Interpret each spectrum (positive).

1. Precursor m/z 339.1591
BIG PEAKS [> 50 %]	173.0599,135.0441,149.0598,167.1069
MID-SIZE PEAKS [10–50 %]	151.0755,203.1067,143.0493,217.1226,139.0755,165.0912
Composition C21H23O4+; not identified further. Possibly formed in the source. It comes off at 677 s.
Peaks:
- 135.0441: C8H7O2+
- 139.0755: C8H11O2+
- 143.0493: C10H7O+
- 149.0598: C9H9O2+
- 151.0755: C9H11O2+
- 165.0912: C10H13O2+
- 167.1069: C10H15O2+
- 173.0599: C11H9O2+
- 203.1067: C13H15O2+
- 217.1226: C14H17O2+

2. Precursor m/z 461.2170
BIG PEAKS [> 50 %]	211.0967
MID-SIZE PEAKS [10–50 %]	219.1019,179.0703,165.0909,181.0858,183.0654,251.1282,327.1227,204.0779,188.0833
Likely formula C25H32O8 ([M+H]+, ion C25H33O8+). It comes off at 652 s.
Peaks:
- 165.0909: C10H13O2+
- 179.0703: C10H11O3+
- 181.0858: C10H13O3+
- 183.0654: C9H11O4+
- 188.0833: C12H12O2+•
- 204.0779: C12H12O3+•
- 211.0967: C11H15O4+
- 219.1019: C13H15O3+
- 251.1282: C14H19O4+
- 327.1227: C19H19O5+

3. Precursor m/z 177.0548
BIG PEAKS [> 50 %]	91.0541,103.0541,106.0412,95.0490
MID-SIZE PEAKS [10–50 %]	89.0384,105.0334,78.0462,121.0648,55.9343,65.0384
Composition C10H9O3+; not identified further. It comes off at 664 s.
Peaks:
- 65.0384: C5H5+
- 78.0462: C6H6+•
- 89.0384: C7H5+ loss of C3H4O3
- 91.0541: C7H7+ loss of C3H2O3
- 95.0490: C6H7O+ loss of C4H2O2
- 103.0541: C8H7+ loss of C2H2O3
- 105.0334: C7H5O+ loss of C3H4O2
- 106.0412: C7H6O+•
- 121.0648: C8H9O+ loss of C2O2

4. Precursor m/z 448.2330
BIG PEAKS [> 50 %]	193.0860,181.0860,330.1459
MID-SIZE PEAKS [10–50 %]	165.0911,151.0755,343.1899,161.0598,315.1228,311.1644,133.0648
Likely formula C24H30O7 ([M+NH4]+, ion C24H34NO7+). It comes off at 675 s.
Ranked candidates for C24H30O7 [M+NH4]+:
- Piperkadsin b, C=CCC1(C(C)C(OC(C)=O)c2ccc(OC)c(OC)c2)C=C(OC)C(OC)=CC1=O 16%
- other 84%
Peaks:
- 133.0648: C9H9O+
- 151.0755: C9H11O2+
- 161.0598: C10H9O2+
- 165.0911: C10H13O2+
- 181.0860: C10H13O3+
- 193.0860: C11H13O3+
- 311.1644: C20H23O3+
- 315.1228: C18H19O5+
- 330.1459: C19H22O5+•
- 343.1899: C21H27O4+

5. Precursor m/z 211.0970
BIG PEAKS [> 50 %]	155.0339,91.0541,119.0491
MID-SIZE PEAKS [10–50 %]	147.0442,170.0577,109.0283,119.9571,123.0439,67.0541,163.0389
Likely formula C11H14O4 ([M+H]+, ion C11H15O4+). It comes off at 654 s.
Peaks:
- 67.0541: C5H7+
- 91.0541: C7H7+
- 109.0283: C6H5O2+
- 119.0491: C8H7O+ loss of C3H8O3
- 123.0439: C7H7O2+ loss of C4H8O2
- 147.0442: C9H7O2+ loss of C2H8O2
- 155.0339: C7H7O4+ loss of C4H8
- 163.0389: C9H7O3+ loss of C2H8O
- 170.0577: C8H10O4+•

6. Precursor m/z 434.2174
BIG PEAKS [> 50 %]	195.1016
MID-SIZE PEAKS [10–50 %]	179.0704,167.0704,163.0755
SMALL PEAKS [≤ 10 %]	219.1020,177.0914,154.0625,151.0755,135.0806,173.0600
Likely formula C23H28O7 ([M+NH4]+, ion C23H32NO7+). It comes off at 650 s.
Peaks:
- 163.0755: C10H11O2+
- 167.0704: C9H11O3+
- 177.0914: C11H13O2+
- 179.0704: C10H11O3+
- 195.1016: C11H15O3+
- 219.1020: C13H15O3+

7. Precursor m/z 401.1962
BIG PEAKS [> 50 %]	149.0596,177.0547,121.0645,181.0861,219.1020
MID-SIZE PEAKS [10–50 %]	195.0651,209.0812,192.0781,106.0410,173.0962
Best ion formula, uncertain: C23H29O6+. It comes off at 664 s.
Peaks:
- 106.0410: C7H6O+•
- 121.0645: C8H9O+
- 149.0596: C9H9O2+
- 173.0962: C12H13O+
- 177.0547: C10H9O3+
- 181.0861: C10H13O3+
- 192.0781: C11H12O3+•
- 195.0651: C10H11O4+
- 209.0812: C11H13O4+
- 219.1020: C13H15O3+

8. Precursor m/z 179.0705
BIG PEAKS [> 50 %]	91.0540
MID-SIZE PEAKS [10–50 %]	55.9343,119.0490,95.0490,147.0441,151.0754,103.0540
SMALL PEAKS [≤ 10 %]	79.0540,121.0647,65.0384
Composition C10H11O3+; not identified further. Possibly formed in the source. It comes off at 672 s.
Peaks:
- 65.0384: C5H5+
- 79.0540: C6H7+
- 91.0540: C7H7+ loss of C3H4O3
- 95.0490: C6H7O+ loss of C4H4O2
- 103.0540: C8H7+ loss of C2H4O3
- 119.0490: C8H7O+ loss of C2H4O2
- 121.0647: C8H9O+ loss of C2H2O2
- 147.0441: C9H7O2+ loss of CH4O
- 151.0754: C9H11O2+ loss of CO

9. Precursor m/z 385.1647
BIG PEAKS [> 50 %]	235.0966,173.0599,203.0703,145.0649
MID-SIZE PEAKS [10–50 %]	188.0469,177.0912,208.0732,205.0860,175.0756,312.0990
Composition C22H25O6+; not identified further. It comes off at 666 s.
Peaks:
- 145.0649: C10H9O+
- 173.0599: C11H9O2+
- 175.0756: C11H11O2+
- 177.0912: C11H13O2+
- 188.0469: C11H8O3+•
- 203.0703: C12H11O3+
- 205.0860: C12H13O3+
- 208.0732: C11H12O4+•
- 235.0966: C13H15O4+
- 312.0990: C18H16O5+•

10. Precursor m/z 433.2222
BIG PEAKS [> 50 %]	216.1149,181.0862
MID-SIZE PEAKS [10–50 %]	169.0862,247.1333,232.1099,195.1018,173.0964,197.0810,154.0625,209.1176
C24H32O7, seen as [M+H]+. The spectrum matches 3,4-dimethyl-2,5-bis(3,4,5-trimethoxyphenyl)oxolane, COc1cc(C2OC(c3cc(OC)c(OC)c(OC)c3)C(C)C2C)cc(OC)c1OC (MSI level 2). Compound class: Lignans, neolignans and related compounds > Furanoid lignans. It comes off at 672 s.
Peaks:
- 154.0625: C8H10O3+•
- 169.0862: C9H13O3+ (piece *c1cc(OC)c(OC)c(OC)c1)
- 173.0964: C12H13O+
- 181.0862: C10H13O3+
- 195.1018: C11H15O3+
- 197.0810: C10H13O4+
- 209.1176: C12H17O3+
- 216.1149: C14H16O2+•
- 232.1099: C14H16O3+•
- 247.1333: C15H19O3+

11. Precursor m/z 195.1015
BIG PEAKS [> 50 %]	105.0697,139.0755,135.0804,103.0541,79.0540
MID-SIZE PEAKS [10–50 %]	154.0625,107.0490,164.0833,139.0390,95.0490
Composition C11H15O3+; not identified further. May be an in-source fragment of scan 6. It comes off at 652 s.
Peaks:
- 79.0540: C6H7+
- 95.0490: C6H7O+
- 103.0541: C8H7+ loss of C3H8O3
- 105.0697: C8H9+ loss of C3H6O3
- 107.0490: C7H7O+ loss of C4H8O2
- 135.0804: C9H11O+ loss of C2H4O2
- 139.0390: C7H7O3+ loss of C4H8
- 139.0755: C8H11O2+ loss of C3H4O
- 154.0625: C8H10O3+•
- 164.0833: C10H12O2+•

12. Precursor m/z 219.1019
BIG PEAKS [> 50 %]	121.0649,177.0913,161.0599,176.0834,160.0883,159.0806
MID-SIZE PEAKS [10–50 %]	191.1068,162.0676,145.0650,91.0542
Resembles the [M+H-H2O]+ spectrum of 7,8-dihydroxy-3,5,7-trimethyl-8H-isochromen-6-one (CC1=CC2=C(C)C(=O)C(C)(O)C(O)C2=CO1, m/z 205.0859); the precursor differs by +CH2. Ion formula C13H15O3+. The formula is firmer than the structure. It comes off at 650 s.
Peaks:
- 91.0542: C7H7+
- 121.0649: C8H9O+ loss of C5H6O2
- 145.0650: C10H9O+ loss of C3H6O2
- 159.0806: C11H11O+ loss of C2H4O2
- 160.0883: C11H12O+•
- 161.0599: C10H9O2+ loss of C3H6O
- 162.0676: C10H10O2+•
- 176.0834: C11H12O2+•
- 177.0913: C11H13O2+ loss of C2H2O
- 191.1068: C12H15O2+ loss of CO

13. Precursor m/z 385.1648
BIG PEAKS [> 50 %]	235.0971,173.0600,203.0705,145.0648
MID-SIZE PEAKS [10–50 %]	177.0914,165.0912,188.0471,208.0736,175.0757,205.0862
Composition C22H25O6+; not identified further. It comes off at 668 s.
Peaks:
- 145.0648: C10H9O+
- 165.0912: C10H13O2+
- 173.0600: C11H9O2+
- 175.0757: C11H11O2+
- 177.0914: C11H13O2+
- 188.0471: C11H8O3+•
- 203.0705: C12H11O3+
- 205.0862: C12H13O3+
- 208.0736: C11H12O4+•
- 235.0971: C13H15O4+

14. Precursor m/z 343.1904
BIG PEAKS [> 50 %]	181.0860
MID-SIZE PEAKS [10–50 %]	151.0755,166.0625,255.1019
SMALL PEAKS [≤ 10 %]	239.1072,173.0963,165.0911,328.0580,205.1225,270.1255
Composition C21H27O4+; not identified further. It comes off at 674 s.
Peaks:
- 151.0755: C9H11O2+
- 165.0911: C10H13O2+
- 166.0625: C9H10O3+•
- 173.0963: C12H13O+
- 181.0860: C10H13O3+
- 205.1225: C13H17O2+
- 239.1072: C16H15O2+
- 255.1019: C16H15O3+ loss of C5H12O

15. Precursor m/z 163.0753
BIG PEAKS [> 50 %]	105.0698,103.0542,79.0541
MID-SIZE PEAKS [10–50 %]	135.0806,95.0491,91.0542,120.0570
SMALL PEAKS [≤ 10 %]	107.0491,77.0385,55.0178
Composition C10H11O2+; not identified further. It comes off at 650 s.
Peaks:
- 55.0178: C3H3O+
- 77.0385: C6H5+ loss of C4H6O2
- 79.0541: C6H7+ loss of C4H4O2
- 91.0542: C7H7+ loss of C3H4O2
- 95.0491: C6H7O+ loss of C4H4O
- 103.0542: C8H7+ loss of C2H4O2
- 105.0698: C8H9+ loss of C2H2O2
- 107.0491: C7H7O+ loss of C3H4O
- 120.0570: C8H8O+•
- 135.0806: C9H11O+ loss of CO

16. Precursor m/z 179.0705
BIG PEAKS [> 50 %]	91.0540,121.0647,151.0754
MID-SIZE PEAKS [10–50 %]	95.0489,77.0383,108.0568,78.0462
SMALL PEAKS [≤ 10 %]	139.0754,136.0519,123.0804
Composition C10H11O3+; not identified further. It comes off at 650 s.
Peaks:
- 77.0383: C6H5+
- 78.0462: C6H6+•
- 91.0540: C7H7+ loss of C3H4O3
- 95.0489: C6H7O+ loss of C4H4O2
- 108.0568: C7H8O+•
- 121.0647: C8H9O+ loss of C2H2O2
- 123.0804: C8H11O+ loss of C2O2
- 151.0754: C9H11O2+ loss of CO

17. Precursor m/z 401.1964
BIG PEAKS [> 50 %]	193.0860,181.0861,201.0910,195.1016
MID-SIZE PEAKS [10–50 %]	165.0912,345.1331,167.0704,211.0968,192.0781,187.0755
Composition C23H29O6+; not identified further. It comes off at 675 s.
Peaks:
- 165.0912: C10H13O2+
- 167.0704: C9H11O3+
- 181.0861: C10H13O3+
- 187.0755: C12H11O2+
- 192.0781: C11H12O3+•
- 193.0860: C11H13O3+
- 195.1016: C11H15O3+
- 201.0910: C13H13O2+
- 211.0968: C11H15O4+
- 345.1331: C19H21O6+ loss of C4H8

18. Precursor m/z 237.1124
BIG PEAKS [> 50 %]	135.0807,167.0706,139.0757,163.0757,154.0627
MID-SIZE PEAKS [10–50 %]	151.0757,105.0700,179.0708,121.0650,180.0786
Composition C13H17O4+; not identified further. It comes off at 649 s.
Peaks:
- 105.0700: C8H9+
- 121.0650: C8H9O+
- 135.0807: C9H11O+
- 139.0757: C8H11O2+ loss of C5H6O2
- 151.0757: C9H11O2+ loss of C4H6O2
- 154.0627: C8H10O3+•
- 163.0757: C10H11O2+ loss of C3H6O2
- 167.0706: C9H11O3+ loss of C4H6O
- 179.0708: C10H11O3+ loss of C3H6O
- 180.0786: C10H12O3+•

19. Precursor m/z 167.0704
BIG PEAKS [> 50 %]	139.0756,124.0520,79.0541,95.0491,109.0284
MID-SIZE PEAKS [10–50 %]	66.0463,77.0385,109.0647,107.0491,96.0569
Composition C9H11O3+; not identified further. It comes off at 650 s.
Peaks:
- 77.0385: C6H5+ loss of C3H6O3
- 79.0541: C6H7+ loss of C3H4O3
- 95.0491: C6H7O+ loss of C3H4O2
- 107.0491: C7H7O+ loss of C2H4O2
- 109.0284: C6H5O2+ loss of C3H6O
- 109.0647: C7H9O+ loss of C2H2O2
- 124.0520: C7H8O2+•
- 139.0756: C8H11O2+ loss of CO

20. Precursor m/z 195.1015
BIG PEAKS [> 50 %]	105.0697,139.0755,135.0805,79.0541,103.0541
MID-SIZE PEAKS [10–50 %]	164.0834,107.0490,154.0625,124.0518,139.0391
Composition C11H15O3+; not identified further. It comes off at 649 s.
Peaks:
- 79.0541: C6H7+
- 103.0541: C8H7+ loss of C3H8O3
- 105.0697: C8H9+ loss of C3H6O3
- 107.0490: C7H7O+ loss of C4H8O2
- 124.0518: C7H8O2+•
- 135.0805: C9H11O+ loss of C2H4O2
- 139.0391: C7H7O3+ loss of C4H8
- 139.0755: C8H11O2+ loss of C3H4O
- 154.0625: C8H10O3+•
- 164.0834: C10H12O2+•

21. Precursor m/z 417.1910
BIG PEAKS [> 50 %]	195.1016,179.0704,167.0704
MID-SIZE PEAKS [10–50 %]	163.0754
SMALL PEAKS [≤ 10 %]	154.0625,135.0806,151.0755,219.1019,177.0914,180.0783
Likely formula C23H28O7 ([M+H]+, ion C23H29O7+). It comes off at 650 s.
Peaks:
- 135.0806: C9H11O+
- 151.0755: C9H11O2+
- 163.0754: C10H11O2+
- 167.0704: C9H11O3+
- 177.0914: C11H13O2+
- 179.0704: C10H11O3+
- 195.1016: C11H15O3+
- 219.1019: C13H15O3+

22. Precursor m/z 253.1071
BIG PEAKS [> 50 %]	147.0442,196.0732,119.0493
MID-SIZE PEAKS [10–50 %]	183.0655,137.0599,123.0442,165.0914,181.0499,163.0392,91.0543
Likely formula C13H16O5 ([M+H]+, ion C13H17O5+). It comes off at 666 s.
Peaks:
- 91.0543: C7H7+
- 119.0493: C8H7O+
- 123.0442: C7H7O2+
- 137.0599: C8H9O2+
- 147.0442: C9H7O2+
- 163.0392: C9H7O3+ loss of C4H10O2
- 165.0914: C10H13O2+ loss of C3H4O3
- 181.0499: C9H9O4+ loss of C4H8O
- 183.0655: C9H11O4+ loss of C4H6O
- 196.0732: C10H12O4+•

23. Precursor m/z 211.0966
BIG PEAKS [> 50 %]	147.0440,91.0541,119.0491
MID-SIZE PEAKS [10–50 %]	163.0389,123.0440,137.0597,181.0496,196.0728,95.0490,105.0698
Composition C11H15O4+; not identified further. It comes off at 671 s.
Peaks:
- 91.0541: C7H7+
- 95.0490: C6H7O+
- 105.0698: C8H9+
- 119.0491: C8H7O+ loss of C3H8O3
- 123.0440: C7H7O2+ loss of C4H8O2
- 137.0597: C8H9O2+ loss of C3H6O2
- 147.0440: C9H7O2+ loss of C2H8O2
- 163.0389: C9H7O3+ loss of C2H8O
- 181.0496: C9H9O4+ loss of C2H6
- 196.0728: C10H12O4+•

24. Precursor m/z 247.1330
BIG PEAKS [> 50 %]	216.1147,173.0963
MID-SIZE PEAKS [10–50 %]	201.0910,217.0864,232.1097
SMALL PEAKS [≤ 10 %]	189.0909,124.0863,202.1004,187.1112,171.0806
Composition C15H19O3+; not identified further. Likely class: Naphthalenes. It comes off at 667 s.
Peaks:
- 171.0806: C12H11O+ loss of C3H8O2
- 173.0963: C12H13O+ loss of C3H6O2
- 187.1112: C13H15O+ loss of C2H4O2
- 189.0909: C12H13O2+ loss of C3H6O
- 201.0910: C13H13O2+ loss of C2H6O
- 216.1147: C14H16O2+•
- 217.0864: C13H13O3+ loss of C2H6
- 232.1097: C14H16O3+•

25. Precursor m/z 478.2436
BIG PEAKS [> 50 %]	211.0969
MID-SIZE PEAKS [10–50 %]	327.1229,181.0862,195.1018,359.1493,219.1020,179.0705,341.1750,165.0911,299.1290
Likely formula C25H32O8 ([M+NH4]+, ion C25H36NO8+). It comes off at 654 s.
Peaks:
- 165.0911: C10H13O2+
- 179.0705: C10H11O3+
- 181.0862: C10H13O3+
- 195.1018: C11H15O3+
- 211.0969: C11H15O4+
- 219.1020: C13H15O3+
- 341.1750: C21H25O4+
- 359.1493: C20H23O6+

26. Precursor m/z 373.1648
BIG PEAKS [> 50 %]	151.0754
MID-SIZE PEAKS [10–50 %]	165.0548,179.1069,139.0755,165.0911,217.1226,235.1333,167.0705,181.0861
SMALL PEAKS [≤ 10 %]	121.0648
Likely formula C21H24O6 ([M+H]+, ion C21H25O6+). It comes off at 664 s.
Ranked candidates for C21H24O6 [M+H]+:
- Kadsurin A, C=CCC1=CC2(OC)C(C)C(c3ccc4c(c3)OCO4)OC2(OC)CC1=O 28%
- Fargesone A, C=CCC1C(=O)C=C(OC)C2(OC)C(C)C(c3ccc4c(c3)OCO4)OC12 8%
- other 64%
Peaks:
- 121.0648: C8H9O+
- 139.0755: C8H11O2+
- 151.0754: C9H11O2+
- 165.0548: C9H9O3+
- 165.0911: C10H13O2+
- 167.0705: C9H11O3+
- 179.1069: C11H15O2+
- 181.0861: C10H13O3+
- 217.1226: C14H17O2+
- 235.1333: C14H19O3+

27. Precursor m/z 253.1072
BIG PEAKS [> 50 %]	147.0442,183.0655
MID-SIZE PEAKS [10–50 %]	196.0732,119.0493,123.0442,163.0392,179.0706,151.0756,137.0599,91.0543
Likely formula C13H16O5 ([M+H]+, ion C13H17O5+). Likely class: Phenol esters. It comes off at 672 s.
Peaks:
- 91.0543: C7H7+
- 119.0493: C8H7O+
- 123.0442: C7H7O2+
- 137.0599: C8H9O2+
- 147.0442: C9H7O2+
- 151.0756: C9H11O2+
- 163.0392: C9H7O3+ loss of C4H10O2
- 179.0706: C10H11O3+ loss of C3H6O2
- 183.0655: C9H11O4+ loss of C4H6O
- 196.0732: C10H12O4+•

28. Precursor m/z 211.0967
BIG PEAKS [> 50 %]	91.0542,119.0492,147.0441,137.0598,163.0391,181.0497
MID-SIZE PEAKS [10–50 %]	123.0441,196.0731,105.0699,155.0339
Composition C11H15O4+; not identified further. It comes off at 666 s.
Peaks:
- 91.0542: C7H7+
- 105.0699: C8H9+
- 119.0492: C8H7O+ loss of C3H8O3
- 123.0441: C7H7O2+ loss of C4H8O2
- 137.0598: C8H9O2+ loss of C3H6O2
- 147.0441: C9H7O2+ loss of C2H8O2
- 155.0339: C7H7O4+ loss of C4H8
- 163.0391: C9H7O3+ loss of C2H8O
- 181.0497: C9H9O4+ loss of C2H6
- 196.0731: C10H12O4+•

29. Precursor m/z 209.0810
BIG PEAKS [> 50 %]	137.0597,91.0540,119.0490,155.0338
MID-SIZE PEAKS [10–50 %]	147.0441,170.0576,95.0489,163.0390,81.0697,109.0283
Composition C11H13O4+; not identified further. It comes off at 663 s.
Peaks:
- 81.0697: C6H9+
- 91.0540: C7H7+
- 95.0489: C6H7O+
- 109.0283: C6H5O2+
- 119.0490: C8H7O+ loss of C3H6O3
- 137.0597: C8H9O2+ loss of C3H4O2
- 147.0441: C9H7O2+ loss of C2H6O2
- 155.0338: C7H7O4+ loss of C4H6
- 163.0390: C9H7O3+ loss of C2H6O
- 170.0576: C8H10O4+•

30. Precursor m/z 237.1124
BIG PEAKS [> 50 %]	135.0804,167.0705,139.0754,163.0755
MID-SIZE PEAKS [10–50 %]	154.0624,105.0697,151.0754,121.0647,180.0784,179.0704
Composition C13H17O4+; not identified further. It comes off at 652 s.
Peaks:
- 105.0697: C8H9+
- 121.0647: C8H9O+
- 135.0804: C9H11O+
- 139.0754: C8H11O2+ loss of C5H6O2
- 151.0754: C9H11O2+ loss of C4H6O2
- 154.0624: C8H10O3+•
- 163.0755: C10H11O2+ loss of C3H6O2
- 167.0705: C9H11O3+ loss of C4H6O
- 179.0704: C10H11O3+ loss of C3H6O
- 180.0784: C10H12O3+•

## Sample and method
Organism or sample type: Piper
Mass spectrometer: Orbitrap ID-X
Preparation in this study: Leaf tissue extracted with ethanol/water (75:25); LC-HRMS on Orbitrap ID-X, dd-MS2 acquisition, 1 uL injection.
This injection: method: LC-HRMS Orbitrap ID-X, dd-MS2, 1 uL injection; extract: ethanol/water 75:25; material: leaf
Title: Piper Plants LC-HRMS Screening
